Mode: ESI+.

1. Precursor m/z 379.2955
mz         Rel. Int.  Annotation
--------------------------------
133.095    3
192.176    12         C13H22N+
209.200    8          C13H25N2+
210.139    2
226.177    2
246.181    5
263.211    17         C16H27N2O+
264.195    7          C16H26NO2+
281.226    8          C21H29+ (loss of CH10N2O3)
343.272    7          C22H35N2O+ (loss of 2 H2O)
344.257    5          C22H34NO2+ (loss of H2O + NH3)
345.282    2
361.282    13         C22H37N2O2+ (loss of H2O)
362.265    4
363.262    3          C21H35N2O3+ (loss of CH4)
377.200    4
377.234    4
379.296    100        precursor
C22H39N2O3+ fits the precursor and fragments; [M+H]+ of C22H38N2O3. Structure not assigned. It comes off at 4.6 min.

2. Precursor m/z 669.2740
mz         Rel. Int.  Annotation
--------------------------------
166.083    4          C7H11F3N+
169.104    5
185.126    4          C7H16F3N2+
227.131    5
300.292    25
301.300    7
305.163    4
337.104    8
349.174    5
353.231    5
365.139    10
489.209    6
549.234    12
609.263    26
610.249    8
667.269    4
667.329    5
669.275    100        precursor
C36H40F3N2O7+ fits the precursor and fragments; [M+H]+ of C36H39F3N2O7. Structure not assigned. It comes off at 4.8 min.

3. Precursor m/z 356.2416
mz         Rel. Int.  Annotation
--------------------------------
84.046     6
95.085     5          C7H11+
97.067     7
102.058    13
105.032    26         C7H5O+
130.011    6
130.050    42         C5H8NO3+
148.060    100        C5H10NO4+
149.026    5
149.060    69         C9H9O2+
191.182    6
209.188    10         C14H25O+
210.188    5
319.200    5
337.242    7
337.275    6
338.244    10
339.246    5
C19H34NO5+; most likely C19H33NO5 as [M+H]+. No structure assigned. Class: Carboxylic acids and derivatives. Estimated probability 0.98. It comes off at 5.4 min.

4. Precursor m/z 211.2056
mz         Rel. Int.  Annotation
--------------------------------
81.071     16         C6H9+
83.071     11
83.087     11         C6H11+
85.102     50         C6H13+
95.086     100        C7H11+
97.075     13
97.099     12
105.034    19
109.069    17
109.103    72         C8H13+
111.118    21         C8H15+
123.116    14         C9H15+ (loss of C5H12O)
133.106    11
149.032    28
149.062    97
150.071    14
193.195    22         C14H25+ (loss of H2O)
211.205    37         precursor
Composition C14H27O+; not identified further. Estimated probability 0.99. It comes off at 7.0 min.
Chance of each structure for C14H28O2 [M+H-H2O]+: Myristic acid, CCCCCCCCCCCCCC(=O)O 30%; 1-hydroxytetradecan-4-one, CCCCCCCCCCC(=O)CCCO 4%; none of these 66%

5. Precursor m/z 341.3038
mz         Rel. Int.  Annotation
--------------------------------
95.087     9          C7H11+
97.103     6
105.035    6
109.104    4
121.101    6          C9H13+
135.117    14         C10H15+
149.133    4
151.153    5
163.074    21
247.195    6
247.241    32         C18H31+ (loss of C3H10O3)
248.245    5
265.252    100        C18H33O+ (loss of C3H8O2)
266.254    18
283.266    5          C18H35O2+ (loss of C3H6O)
323.297    25         C21H39O2+ (loss of H2O)
324.292    4
341.307    59         precursor
Composition C21H41O3+; not identified further. Class: Fatty Acyls. Estimated probability 1.00. It comes off at 8.0 min.

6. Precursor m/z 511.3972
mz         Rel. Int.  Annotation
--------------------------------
109.100    4
125.100    6
183.108    3
189.111    3
211.130    6
223.135    3
229.146    100        C12H21O4+
230.150    8
265.254    4
305.286    3
323.247    6
323.296    55         C21H39O2+
324.297    14
325.321    3
417.324    3
493.316    4
493.392    35         C30H53O5+ (loss of H2O)
494.396    4
C30H55O6+; most likely C30H54O6 as [M+H]+. No structure assigned. Class: Fatty Acyls. Estimated probability 0.95. It comes off at 8.5 min.
Chance of each structure for C30H54O6 [M+H]+: CCCCCCCCC=CCCCCCCCC(=O)OCC(C)OC(=O)CCCCCCCC(=O)O (in silico) 5%; CCCCCCCCC=CCCCCCCCC(=O)OCCCOC(=O)CCCCCCCC(=O)O (in silico) 5%; CCCCCCCCC=CCCCCCCCC(=O)OC(C)COC(=O)CCCCCCCC(=O)O (in silico) 4%; none of these 86%

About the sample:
Source: Homo sapiens
Acquired on: maXis
Sample: extract: 80% methanol; clinical group: deceased; material: skin swab; method: reverse phase C18, positive ESI, maXis II; treatment: decomposition of donor body outdoors
Data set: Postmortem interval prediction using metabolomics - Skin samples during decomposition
